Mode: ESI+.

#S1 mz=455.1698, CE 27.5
53.039/2%;
55.055/74% "C4H7+";
83.050/100% "C5H7O+";
195.065/6% "C10H11O4+";
280.073/4%;
295.096/2%;
323.091/6% "C19H15O5+ (C6H12O3 lost)"
Which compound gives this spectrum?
Composition C25H27O8+; not identified further.

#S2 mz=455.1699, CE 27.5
55.055/76% "C4H7+";
83.050/100% "C5H7O+";
195.065/5% "C10H11O4+";
265.049/2%;
280.073/3%;
294.051/2%;
295.096/2%;
323.091/5% "C19H15O5+ (C6H12O3 lost)"
Best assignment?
Composition C25H27O8+; not identified further.

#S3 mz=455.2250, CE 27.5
57.033/2%;
69.033/3%;
69.069/6% "C5H9+";
73.028/5% "C3H5O2+";
85.028/5% "C4H5O2+";
97.028/5% "C5H5O2+";
115.039/3%;
127.038/2%;
293.172/100% "C15H26NaO4+ (C6H10O5 lost)";
294.176/5%;
309.037/3%;
455.224/91% "precursor"
What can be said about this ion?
Ion C21H36NaO9+, likely [M+Na]+ of C21H36O9; structure open.
Ranked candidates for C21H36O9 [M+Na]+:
  Glucosyl (2E,6E,10x)-10,11-dihydroxy-2,6-farnesadienoate, CC(=CC(=O)OC1OC(CO)C(O)C(O)C1O)CCC=C(C)CCC(O)C(C)(C)O, p=13%
  other, p=87%

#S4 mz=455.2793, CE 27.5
55.055/81% "C4H7+";
81.071/38% "C6H9+";
83.050/100% "C5H7O+";
93.070/43% "C7H9+";
95.086/65% "C7H11+";
105.070/53% "C8H9+";
107.086/45% "C8H11+";
119.086/37% "C9H11+";
133.101/35% "C10H13+";
145.101/36% "C11H13+";
157.101/42% "C12H13+";
297.185/47% "C20H25O2+ (C8H14O3 lost)";
323.200/45%;
391.264/46% "C27H35O2+ (CH2O2 + H2O lost)";
409.275/38% "C27H37O3+ (CH2O2 lost)";
419.257/89%;
437.267/71%;
455.275/37% "precursor"
Best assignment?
Composition C28H39O5+; not identified further.

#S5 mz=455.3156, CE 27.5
55.055/71% "C4H7+";
67.055/21% "C5H7+";
69.071/21% "C5H9+";
81.071/40% "C6H9+";
83.050/100% "C5H7O+";
91.055/19% "C7H7+";
93.071/49% "C7H9+";
95.086/53% "C7H11+";
105.070/25% "C8H9+";
107.086/33% "C8H11+";
109.102/31% "C8H13+";
119.086/33% "C9H11+";
121.102/24% "C9H13+";
133.101/34% "C10H13+";
145.101/22% "C11H13+";
147.117/23% "C11H15+";
159.117/23% "C12H15+";
419.293/28%
Which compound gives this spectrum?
Composition C29H43O4+; not identified further.

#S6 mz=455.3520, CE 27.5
81.071/23% "C6H9+";
95.086/23% "C7H11+";
105.070/18% "C8H9+";
107.086/25% "C8H11+";
109.102/18% "C8H13+";
119.086/29% "C9H11+";
124.938/34%;
133.101/25% "C10H13+";
135.117/28% "C10H15+";
147.117/21% "C11H15+";
189.164/43% "C14H21+";
207.174/100% "C14H23O+";
229.159/80% "C16H21O+";
233.154/34% "C15H21O2+";
247.169/28% "C16H23O2+";
437.205/67%;
437.341/46% "C30H45O2+ (H2O lost)";
455.352/80% "precursor"
What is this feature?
Composition C30H47O3+; not identified further. Likely class: Prenol lipids.

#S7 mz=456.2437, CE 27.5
55.019/14% "C3H3O+";
57.034/27% "C3H5O+";
61.029/14% "C2H5O2+";
69.002/11%;
69.006/9%;
69.034/39% "C4H5O+";
73.029/41% "C3H5O2+";
85.029/100% "C4H5O2+";
91.040/7% "C3H7O3+";
97.029/58% "C5H5O2+";
109.101/17% "C8H13+";
115.039/23% "C5H7O3+";
127.039/32% "C6H7O3+";
127.112/17% "C8H15O+";
133.050/43% "C5H9O4+";
145.049/45% "C6H9O4+";
163.060/13% "C6H11O5+";
289.164/10% "C14H25O6+ (C5H13NO5 lost)"
Annotation?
Ion C19H38NO11+, likely [M+NH4]+ of C19H34O11; structure open. Likely class: Fatty Acyls.
Ranked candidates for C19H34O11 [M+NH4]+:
  CCCCCCCC(=O)OC1OC(COC2OCC(O)C(O)C2O)C(O)C(O)C1O (in silico), p=21%
  other, p=79%

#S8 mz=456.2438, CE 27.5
55.019/3%;
57.034/6% "C3H5O+";
61.029/2%;
69.034/6% "C4H5O+";
71.050/11% "C4H7O+";
73.029/9% "C3H5O2+";
85.029/13% "C4H5O2+";
97.029/9% "C5H5O2+";
109.101/4% "C8H13+";
115.039/5% "C5H7O3+";
127.039/3%;
127.112/30% "C8H15O+";
133.050/6% "C5H9O4+";
145.050/3%;
145.122/100% "C8H17O2+";
146.126/2%
Annotation?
Ion C19H38NO11+, likely [M+NH4]+ of C19H34O11; structure open.

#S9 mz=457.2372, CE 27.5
91.055/6% "C7H7+";
97.029/9% "C5H5O2+";
155.085/9% "C12H11+";
169.101/12% "C13H13+";
193.101/5% "C15H13+";
197.096/13% "C14H13O+";
207.117/7% "C16H15+";
219.117/5% "C17H15+";
243.117/5% "C19H15+";
244.124/5% "C19H16+•";
245.132/5%;
257.133/6% "C20H17+";
259.148/6% "C20H19+ (C10H14O4 lost)";
287.143/5% "C21H19O+ (C9H14O3 lost)";
329.190/8% "C24H25O+ (C6H8O3 lost)";
429.243/5% "C29H33O3+ (CO lost)";
439.226/10% "C30H31O3+ (H2O lost)";
457.237/100% "precursor"
Annotation?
Tentative composition C30H33O4+.

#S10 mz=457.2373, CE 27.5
83.050/10% "C5H7O+";
91.055/9% "C7H7+";
93.070/9% "C7H9+";
95.086/9% "C7H11+";
105.070/8% "C8H9+";
119.086/9% "C9H11+";
155.086/8% "C12H11+";
169.102/9% "C13H13+";
173.096/24% "C12H13O+";
197.096/16% "C14H13O+";
211.112/10% "C15H15O+";
213.091/11% "C14H13O2+";
235.112/9% "C17H15O+";
411.232/10% "C29H31O2+ (CH2O2 lost)";
421.217/8% "C30H29O2+ (2 H2O lost)";
429.242/9% "C29H33O3+ (CO lost)";
439.227/23% "C30H31O3+ (H2O lost)";
457.237/100% "precursor"
What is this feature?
Composition C30H33O4+; not identified further.

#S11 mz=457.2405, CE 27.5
69.067/1%;
69.071/1%;
203.053/2% "C6H12NaO6+";
277.178/5% "C15H26NaO3+ (C6H12O6 lost)";
295.188/3% "C15H28NaO4+ (C6H10O5 lost)";
457.241/100% "precursor"
Annotation?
Ion C21H38NaO9+, likely [M+Na]+ of C21H38O9; structure open.

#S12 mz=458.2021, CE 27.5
143.086/16% "C11H11+";
155.086/15% "C12H11+";
169.101/10% "C13H13+";
295.133/12% "C19H19O3+ (C2H13NO7 lost)";
301.143/15% "C18H21O4+ (C3H11NO6 lost)";
303.159/12% "C18H23O4+ (C3H9NO6 lost)";
313.143/12% "C19H21O4+ (C2H11NO6 lost)";
329.138/14%;
331.153/42%;
341.138/32% "C20H21O5+ (CH11NO5 lost)";
347.149/22% "C19H23O6+ (C2H9NO4 lost)";
359.149/50% "C20H23O6+ (CH9NO4 lost)";
369.134/11% "C21H21O6+ (H11NO4 lost)";
387.143/23% "C21H23O7+ (H9NO3 lost)";
405.155/68% "C21H25O8+ (2 H2O + NH3 lost)";
423.165/70% "C21H27O9+ (H2O + NH3 lost)";
441.175/14% "C21H29O10+ (NH3 lost)";
458.200/100% "precursor"
What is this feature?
Ion C21H32NO10+, likely [M+NH4]+ of C21H28O10; structure open.

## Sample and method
Study organism: Schisandra chinensis
Acquired on: Q Exactive
Project: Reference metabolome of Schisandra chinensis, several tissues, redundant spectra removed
